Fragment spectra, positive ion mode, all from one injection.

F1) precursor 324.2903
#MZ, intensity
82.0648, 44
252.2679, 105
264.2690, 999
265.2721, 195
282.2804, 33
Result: Ion formula C20H38NO2+; adduct and structure open. Class: Sphingolipids. Elutes at 420 s.
Assigned peaks: m/z 264.2690 C18H34N+ | m/z 252.2679 C17H34N+ | m/z 82.0648 C5H8N+

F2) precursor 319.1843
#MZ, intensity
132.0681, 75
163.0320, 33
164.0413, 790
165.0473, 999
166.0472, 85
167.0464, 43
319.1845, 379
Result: No confident match or formula. Elutes at 378 s.

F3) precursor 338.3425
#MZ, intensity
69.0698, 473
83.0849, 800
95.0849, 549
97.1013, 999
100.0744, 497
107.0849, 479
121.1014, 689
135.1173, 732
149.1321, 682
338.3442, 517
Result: FA 22:1 amide, C22H43NO, [M+H]+ (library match). Belongs to fatty acid amide. Elutes at 609 s.
Assigned peaks: m/z 338.3442 precursor | m/z 149.1321 C11H17+ | m/z 135.1173 C10H15+ | m/z 121.1014 C9H13+ | m/z 107.0849 C8H11+ | m/z 97.1013 C7H13+ | m/z 95.0849 C7H11+ | m/z 83.0849 C6H11+ | m/z 69.0698 C5H9+

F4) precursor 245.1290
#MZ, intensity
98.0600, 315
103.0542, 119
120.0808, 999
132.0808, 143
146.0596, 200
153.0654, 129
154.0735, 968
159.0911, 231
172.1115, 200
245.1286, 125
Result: Ion formula C14H17N2O2+; adduct and structure open. Class: Carboxylic acids and derivatives. Elutes at 196 s.
Assigned peaks: m/z 245.1286 precursor | m/z 172.1115 C12H14N+ | m/z 159.0911 C10H11N2+ | m/z 154.0735 C7H10N2O2+• | m/z 153.0654 C7H9N2O2+ | m/z 146.0596 C9H8NO+ | m/z 132.0808 C9H10N+ | m/z 120.0808 C8H10N+ | m/z 103.0542 C8H7+ | m/z 98.0600 C5H8NO+

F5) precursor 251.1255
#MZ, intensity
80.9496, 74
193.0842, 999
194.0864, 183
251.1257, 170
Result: Ion formula C12H20NaO4+; adduct and structure open. Elutes at 621 s.
Assigned peaks: m/z 251.1257 precursor | m/z 193.0842 C9H14NaO3+

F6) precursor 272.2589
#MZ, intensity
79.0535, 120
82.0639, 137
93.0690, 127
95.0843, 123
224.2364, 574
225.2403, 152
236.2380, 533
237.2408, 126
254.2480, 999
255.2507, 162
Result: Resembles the [M+H]+ spectrum of SPB 18:1;O2 (m/z 300.2897); the precursor differs by -C2H4. That gives C16H33NO2 ([M+H]+). Most simply C2H4 fewer (chain two carbons shorter), position undetermined. The formula is firmer than the structure. Elutes at 332 s.
Assigned peaks: m/z 254.2480 C16H32NO+ | m/z 236.2380 C16H30N+ | m/z 224.2364 C15H30N+ | m/z 93.0690 C7H9+ | m/z 79.0535 C6H7+

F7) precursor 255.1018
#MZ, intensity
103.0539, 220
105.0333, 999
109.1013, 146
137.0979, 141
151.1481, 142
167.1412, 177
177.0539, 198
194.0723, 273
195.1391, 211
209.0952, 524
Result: Tentative: Ketoprofen (C16H14O3, [M+H]+), c1cccc(C(=O)c2cccc(C(C)C(=O)O)c2)c1, or a close isomer. (Benzenoids / Benzene and substituted derivatives). Elutes at 301 s.
Assigned peaks: m/z 209.0952 C15H13O+ | m/z 194.0723 C14H10O+• | m/z 177.0539 C10H9O3+ | m/z 105.0333 C7H5O+ | m/z 103.0539 C8H7+

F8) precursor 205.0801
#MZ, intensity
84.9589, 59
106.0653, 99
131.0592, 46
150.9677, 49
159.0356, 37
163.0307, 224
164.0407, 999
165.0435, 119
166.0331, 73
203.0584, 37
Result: Likely formula C11H12N2S ([M+H]+, ion C11H13N2S+). Elutes at 200 s.
Assigned peaks: m/z 164.0407 C8H8N2S+• | m/z 131.0592 C8H7N2+ | m/z 106.0653 C7H8N+

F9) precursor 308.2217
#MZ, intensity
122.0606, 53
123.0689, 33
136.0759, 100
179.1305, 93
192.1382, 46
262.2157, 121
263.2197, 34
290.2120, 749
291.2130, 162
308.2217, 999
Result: Likely formula C18H29NO3 ([M+H]+, ion C18H30NO3+). Class: Pyridines and derivatives. Elutes at 257 s.
Assigned peaks: m/z 308.2217 precursor | m/z 290.2120 C18H28NO2+ | m/z 262.2157 C17H28NO+ | m/z 192.1382 C12H18NO+ | m/z 179.1305 C11H17NO+• | m/z 136.0759 C8H10NO+ | m/z 122.0606 C7H8NO+

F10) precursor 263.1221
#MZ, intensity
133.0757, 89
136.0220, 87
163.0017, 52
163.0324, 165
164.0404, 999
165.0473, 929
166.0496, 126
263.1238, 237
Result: Ion C14H19N2OS+; neutral C14H18N2OS, RDBE 7; structure open. Elutes at 270 s.
Assigned peaks: m/z 263.1238 precursor | m/z 165.0473 C8H9N2S+ | m/z 164.0404 C8H8N2S+• | m/z 163.0324 C8H7N2S+ | m/z 136.0220 C7H6NS+ | m/z 133.0757 C8H9N2+

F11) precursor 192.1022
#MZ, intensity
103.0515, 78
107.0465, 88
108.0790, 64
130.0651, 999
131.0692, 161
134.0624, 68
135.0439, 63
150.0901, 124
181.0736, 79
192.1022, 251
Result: Ion formula C11H14NO2+; adduct and structure open. Elutes at 158 s.
Assigned peaks: m/z 192.1022 precursor | m/z 150.0901 C9H12NO+ | m/z 135.0439 C8H7O2+ | m/z 130.0651 C9H8N+

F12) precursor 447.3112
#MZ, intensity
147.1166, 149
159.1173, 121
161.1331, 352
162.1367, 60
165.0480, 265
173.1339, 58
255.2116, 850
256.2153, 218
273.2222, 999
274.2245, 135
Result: Likely formula C27H42O5 ([M+H]+, ion C27H43O5+). Class: Steroids and steroid derivatives. Elutes at 413 s.
Possible structures for C27H42O5 [M+H]+ (probability): CC1COC2(OC3CC4C5CCC6CC(O)CCC6(C)C5CCC4(C)C3C2C)C(O)C1=O (30%) | CC1C2C(CC3C4CCC5CC(O)CCC5(C)C4CCC32C)OC12CCC(C(=O)O)CO2 (in silico) (4%) | not listed (66%)
Assigned peaks: m/z 273.2222 C19H29O+ | m/z 255.2116 C19H27+ | m/z 161.1331 C12H17+ | m/z 159.1173 C12H15+ | m/z 147.1166 C11H15+

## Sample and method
Organism: Ceratotherium simum simum
MS platform: maXis
Preparation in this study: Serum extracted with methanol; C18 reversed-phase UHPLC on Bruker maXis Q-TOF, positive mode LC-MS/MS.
Material: serum
Extract: methanol
Treatment: digested
Dataset: SD Zoo - Rhino serum - 2020
